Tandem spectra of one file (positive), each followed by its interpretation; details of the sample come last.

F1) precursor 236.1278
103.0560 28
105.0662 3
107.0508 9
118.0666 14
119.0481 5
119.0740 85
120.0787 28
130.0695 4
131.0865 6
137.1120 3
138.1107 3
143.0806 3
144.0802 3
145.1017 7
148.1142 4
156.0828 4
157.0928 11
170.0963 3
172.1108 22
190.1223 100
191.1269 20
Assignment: Likely formula C13H17NO3 ([M+H]+, ion C13H18NO3+). Class: Carboxylic acids and derivatives. Estimated probability 0.92. Eluted at 1.1 min.
Structure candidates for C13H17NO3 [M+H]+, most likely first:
CC(=O)C(C)NC(Cc1ccccc1)C(=O)O (in silico): 19%
other: 81%
Fragment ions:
107.0508 C7H7O+ loss of C6H11NO2
118.0666 C8H8N+ loss of C5H10O3
119.0481 C8H7O+ loss of C5H11NO2
131.0865 C10H11+ loss of C3H7NO3
145.1017 C11H13+ loss of C2H5NO3
190.1223 C12H16NO+ loss of CH2O2

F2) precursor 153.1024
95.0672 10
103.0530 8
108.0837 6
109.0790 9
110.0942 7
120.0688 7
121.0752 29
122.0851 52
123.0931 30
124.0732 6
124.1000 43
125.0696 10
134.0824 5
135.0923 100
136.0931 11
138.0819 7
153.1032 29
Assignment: Likely formula C8H12N2O ([M+H]+, ion C8H13N2O+). Estimated probability 0.91. Eluted at 1.1 min.
Structure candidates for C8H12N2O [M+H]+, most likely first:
2-(3,6-dimethylpyrazin-2-yl)ethanol, Cc1cnc(C)c(CCO)n1: 30%
2-(5,6-dimethylpyrazin-2-yl)ethanol, Cc1ncc(CCO)nc1C: 7%
Cc1cnc(CCO)c(C)n1 (in silico): 6%
other: 57%
Fragment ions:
121.0752 C7H9N2+ loss of CH4O
123.0931 C7H11N2+ loss of CH2O
135.0923 C8H11N2+ loss of H2O
153.1032 C8H13N2O+ (precursor)

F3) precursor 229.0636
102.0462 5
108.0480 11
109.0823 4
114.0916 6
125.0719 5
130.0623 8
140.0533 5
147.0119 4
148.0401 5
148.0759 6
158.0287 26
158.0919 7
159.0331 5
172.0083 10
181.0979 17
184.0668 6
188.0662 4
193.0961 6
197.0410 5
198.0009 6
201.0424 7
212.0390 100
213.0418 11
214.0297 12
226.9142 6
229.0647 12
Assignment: Tentative composition C9H13N2O3S+. Estimated probability 0.57. Eluted at 1.9 min.
Fragment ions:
108.0480 C3H10NOS+ loss of C6H3NO2
114.0916 C6H12NO+ loss of C3HNO2S
125.0719 C6H9N2O+ loss of C3H4O2S
140.0533 C7H10NS+ loss of C2H3NO3
147.0119 C5H7O3S+ loss of C4H6N2
148.0401 C8H6NO2+ loss of CH7NOS
148.0759 C9H10NO+ loss of H3NO2S
158.0287 C6H8NO2S+ loss of C3H5NO
172.0083 C6H6NO3S+ loss of C3H7N
181.0979 C9H13N2O2+ loss of OS
212.0390 C9H10NO3S+ loss of NH3
229.0647 C9H13N2O3S+ (precursor)

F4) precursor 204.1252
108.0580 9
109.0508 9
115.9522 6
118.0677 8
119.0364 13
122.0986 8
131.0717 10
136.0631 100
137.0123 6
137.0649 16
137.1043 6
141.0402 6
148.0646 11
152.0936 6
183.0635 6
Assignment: Likely formula C10H13N5 ([M+H]+, ion C10H14N5+). Class: Imidazopyrimidines. Estimated probability 0.95. Eluted at 2.7 min.
Fragment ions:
109.0508 C4H5N4+ loss of C6H9N
119.0364 C5H3N4+ loss of C5H11N
136.0631 C5H6N5+ loss of C5H8
152.0936 C6H10N5+ loss of C4H4

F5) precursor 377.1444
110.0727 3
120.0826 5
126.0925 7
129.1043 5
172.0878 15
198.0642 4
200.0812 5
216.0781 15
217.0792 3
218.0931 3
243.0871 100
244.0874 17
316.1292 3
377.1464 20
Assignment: Level 3: C17H20N4O6 | [M+H]+ | Riboflavin or isomer | Cc1cc2nc3c(=O)[nH]c(=O)nc-3n(CC(O)C(O)C(O)CO)c2cc1C. Belongs to Organoheterocyclic compounds / Pteridines and derivatives. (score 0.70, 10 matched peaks). Eluted at 2.7 min.
Fragment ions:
172.0878 C10H10N3+
200.0812 C11H10N3O+ loss of C6H11NO5
216.0781 C11H10N3O2+ loss of C6H11NO4
218.0931 C11H12N3O2+ loss of C6H9NO4
244.0874 C16H10N3+ loss of CH11NO6
316.1292 C16H18N3O4+ loss of CH3NO2
377.1464 C17H21N4O6+ (precursor)

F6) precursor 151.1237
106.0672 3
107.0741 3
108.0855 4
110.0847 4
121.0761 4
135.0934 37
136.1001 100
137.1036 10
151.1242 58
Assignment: Likely formula C9H14N2 ([M+H]+, ion C9H15N2+). Class: Diazines. Estimated probability 0.98. Eluted at 2.8 min.
Structure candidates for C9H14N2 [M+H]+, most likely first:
2-ethyl-3,5,6-trimethylpyrazine, CCc1nc(C)c(C)nc1C: 15%
3,5-diethyl-2-methylpyrazine, CCc1cnc(C)c(CC)n1: 7%
Diethylmethyl pyrazine, CCc1ncc(C)nc1CC: 6%
2,5-diethyl-3-methylpyrazine, CCc1cnc(CC)c(C)n1: 4%
other: 68%
Fragment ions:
135.0934 C8H11N2+ loss of CH4
151.1242 C9H15N2+ (precursor)

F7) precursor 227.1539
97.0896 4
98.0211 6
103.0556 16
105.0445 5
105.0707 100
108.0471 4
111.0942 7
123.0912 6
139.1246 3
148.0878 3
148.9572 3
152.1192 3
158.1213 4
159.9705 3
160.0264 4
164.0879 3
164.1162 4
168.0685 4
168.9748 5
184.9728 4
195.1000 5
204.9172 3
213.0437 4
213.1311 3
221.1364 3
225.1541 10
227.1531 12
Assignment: Likely formula C15H18N2 ([M+H]+, ion C15H19N2+). Estimated probability 0.94. Eluted at 2.8 min.
Fragment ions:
103.0556 C8H7+ loss of C7H12N2
105.0445 C6H5N2+ loss of C9H14
105.0707 C8H9+ loss of C7H10N2
123.0912 C7H11N2+ loss of C8H8
227.1531 C15H19N2+ (precursor)

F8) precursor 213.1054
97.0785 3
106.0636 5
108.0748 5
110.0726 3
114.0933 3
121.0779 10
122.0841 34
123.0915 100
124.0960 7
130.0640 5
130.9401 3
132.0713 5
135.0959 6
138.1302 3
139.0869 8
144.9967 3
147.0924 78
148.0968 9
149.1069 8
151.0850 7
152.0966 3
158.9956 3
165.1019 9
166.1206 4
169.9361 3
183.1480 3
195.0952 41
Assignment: Likely formula C10H16N2OS ([M+H]+, ion C10H17N2OS+). Class: Diazines. Estimated probability 0.94. Eluted at 3.0 min.
Fragment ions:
123.0915 C7H11N2+ loss of C3H6OS
139.0869 C7H11N2O+ loss of C3H6S
147.0924 C9H11N2+ loss of CH6OS
149.1069 C9H13N2+ loss of CH4OS
165.1019 C9H13N2O+ loss of CH4S
195.0952 C10H15N2S+ loss of H2O

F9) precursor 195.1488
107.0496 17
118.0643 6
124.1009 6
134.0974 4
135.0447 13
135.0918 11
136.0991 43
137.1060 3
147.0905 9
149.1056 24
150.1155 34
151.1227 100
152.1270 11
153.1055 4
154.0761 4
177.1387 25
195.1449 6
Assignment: Composition C11H19N2O+; not identified further. Estimated probability 0.99. Eluted at 3.0 min.
Fragment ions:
107.0496 C7H7O+ loss of C4H12N2
118.0643 C8H8N+ loss of C3H11NO
134.0974 C9H12N+ loss of C2H7NO
135.0918 C8H11N2+ loss of C3H8O
151.1227 C9H15N2+ loss of C2H4O
177.1387 C11H17N2+ loss of H2O

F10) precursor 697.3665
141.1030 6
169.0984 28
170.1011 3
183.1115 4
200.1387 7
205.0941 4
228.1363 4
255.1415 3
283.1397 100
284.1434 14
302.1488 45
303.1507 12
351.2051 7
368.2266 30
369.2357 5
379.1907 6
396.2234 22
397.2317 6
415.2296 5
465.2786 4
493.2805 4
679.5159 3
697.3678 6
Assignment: Likely formula C34H48N8O8 ([M+H]+, ion C34H49N8O8+). Class: Polypeptides. Estimated probability 0.98. Eluted at 3.5 min.
Structure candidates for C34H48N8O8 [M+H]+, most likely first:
CCC(C)C(NC(=O)C(CC(N)=O)NC(=O)C(C)NC(=O)C1CCCN1)C(=O)N1CCCC1C(=O)NC(Cc1c[nH]c2ccccc12)C(=O)O (in silico): 17%
other: 83%
Fragment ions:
141.1030 C7H13N2O+
169.0984 C8H13N2O2+
697.3678 C34H49N8O8+ (precursor)

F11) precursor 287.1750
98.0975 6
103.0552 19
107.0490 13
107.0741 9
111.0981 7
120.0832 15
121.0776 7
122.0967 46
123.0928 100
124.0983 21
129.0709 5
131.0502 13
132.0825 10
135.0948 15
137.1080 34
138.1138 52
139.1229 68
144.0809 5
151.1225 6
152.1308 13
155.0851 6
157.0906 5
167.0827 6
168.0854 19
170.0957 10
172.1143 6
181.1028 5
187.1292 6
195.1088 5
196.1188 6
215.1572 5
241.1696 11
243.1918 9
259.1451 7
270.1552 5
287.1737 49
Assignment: Likely formula C17H22N2O2 ([M+H]+, ion C17H23N2O2+). Class: Carboxylic acids and derivatives. Estimated probability 0.94. Eluted at 3.7 min.
Fragment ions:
98.0975 C6H12N+ loss of C11H11NO2
103.0552 C8H7+ loss of C9H16N2O2
107.0490 C7H7O+ loss of C10H16N2O
121.0776 C7H9N2+ loss of C10H14O2
122.0967 C8H12N+ loss of C9H11NO2
123.0928 C7H11N2+ loss of C10H12O2
129.0709 C10H9+ loss of C7H14N2O2
131.0502 C9H7O+ loss of C8H16N2O
132.0825 C9H10N+ loss of C8H13NO2
137.1080 C8H13N2+ loss of C9H10O2
139.1229 C8H15N2+ loss of C9H8O2
144.0809 C10H10N+ loss of C7H13NO2
151.1225 C9H15N2+ loss of C8H8O2
155.0851 C12H11+ loss of C5H12N2O2
167.0827 C8H11N2O2+ loss of C9H12
170.0957 C12H12N+ loss of C5H11NO2
181.1028 C14H13+ loss of C3H10N2O2
241.1696 C16H21N2+ loss of CH2O2
259.1451 C15H19N2O2+ loss of C2H4
287.1737 C17H23N2O2+ (precursor)

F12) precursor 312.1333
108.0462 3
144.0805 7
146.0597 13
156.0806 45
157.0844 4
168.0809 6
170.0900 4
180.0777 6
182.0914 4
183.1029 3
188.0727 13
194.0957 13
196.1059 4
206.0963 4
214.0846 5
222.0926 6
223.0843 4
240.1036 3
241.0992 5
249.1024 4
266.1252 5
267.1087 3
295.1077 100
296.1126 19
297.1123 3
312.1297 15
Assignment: Composition C17H18N3O3+; not identified further. Estimated probability 0.99. Eluted at 3.8 min.
Fragment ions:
144.0805 C10H10N+ loss of C7H8N2O3
146.0597 C9H8NO+ loss of C8H10N2O2
156.0806 C11H10N+ loss of C6H8N2O3
168.0809 C12H10N+ loss of C5H8N2O3
180.0777 C8H10N3O2+ loss of C9H8O
188.0727 C11H10NO2+ loss of C6H8N2O
194.0957 C14H12N+ loss of C3H6N2O3
222.0926 C15H12NO+ loss of C2H6N2O2
241.0992 C14H13N2O2+ loss of C3H5NO
249.1024 C16H13N2O+ loss of CH5NO2
295.1077 C17H15N2O3+ loss of NH3

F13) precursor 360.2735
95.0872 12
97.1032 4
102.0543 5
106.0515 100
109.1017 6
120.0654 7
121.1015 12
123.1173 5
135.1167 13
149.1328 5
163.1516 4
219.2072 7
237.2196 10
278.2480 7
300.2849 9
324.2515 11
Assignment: Composition C19H38NO5+; not identified further. Class: Carboxylic acids and derivatives. Estimated probability 1.00. Eluted at 5.0 min.
Fragment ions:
95.0872 C7H11+
102.0543 C4H8NO2+
106.0515 C3H8NO3+
109.1017 C8H13+
120.0654 C4H10NO3+
121.1015 C9H13+
123.1173 C9H15+
135.1167 C10H15+
149.1328 C11H17+
278.2480 C18H32NO+ loss of CH6O4
324.2515 C19H34NO3+ loss of 2 H2O

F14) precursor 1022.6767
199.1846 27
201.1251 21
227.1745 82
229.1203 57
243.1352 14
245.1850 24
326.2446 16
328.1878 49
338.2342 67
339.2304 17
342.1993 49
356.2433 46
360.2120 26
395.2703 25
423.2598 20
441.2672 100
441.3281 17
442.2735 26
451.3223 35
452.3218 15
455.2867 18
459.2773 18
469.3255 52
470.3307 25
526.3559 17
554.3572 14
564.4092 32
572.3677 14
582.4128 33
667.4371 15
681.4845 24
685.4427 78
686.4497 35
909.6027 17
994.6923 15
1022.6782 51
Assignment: Tentative: Surfactin B (C52H91N7O13, [M+H]+), CC(C)CCCCCCCCC1CC(=O)NC(CCC(=O)O)C(=O)NC(CC(C)C)C(=O)NC(CC(C)C)C(=O)NC(C(C)C)C(=O)NC(CC(=O)O)C(=O)NC(CC(C)C)C(=O)NC(CC(C)C)C(=O)O1, or a close isomer. Branching and double-bond position are not determined by this spectrum. Belongs to Peptidomimetics. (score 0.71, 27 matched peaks). Eluted at 7.6 min.
Fragment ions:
326.2446 C17H32N3O3+
395.2703 C25H35N2O2+
1022.6782 C52H92N7O13+ (precursor)

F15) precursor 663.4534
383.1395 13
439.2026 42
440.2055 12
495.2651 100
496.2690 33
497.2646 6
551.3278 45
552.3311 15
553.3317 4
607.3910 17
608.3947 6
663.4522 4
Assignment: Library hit: Tris(2,4-di-tert-butylphenyl)phosphate; C42H63O4P; [M+H]+; CC(C)(C)c1ccc(OP(=O)(Oc2ccc(C(C)(C)C)cc2C(C)(C)C)Oc2ccc(C(C)(C)C)cc2C(C)(C)C)c(C(C)(C)C)c1. Class: Organic phosphoric acids and derivatives. Eluted at 10.3 min.
Fragment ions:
383.1395 C22H24O4P+
439.2026 C26H32O4P+
495.2651 C30H40O4P+ loss of C12H24
551.3278 C34H48O4P+ loss of C8H16
607.3910 C38H56O4P+ loss of C4H8
663.4522 C42H64O4P+ (precursor)

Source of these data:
Organism or sample type: Bacillus subtilis
Acquired on: maXis
Strain: EA-CB0015
Genotype: morphotype S
Data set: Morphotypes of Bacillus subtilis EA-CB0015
Keywords: Bacillus subtilis, Morphotype B. subtilis
MassIVE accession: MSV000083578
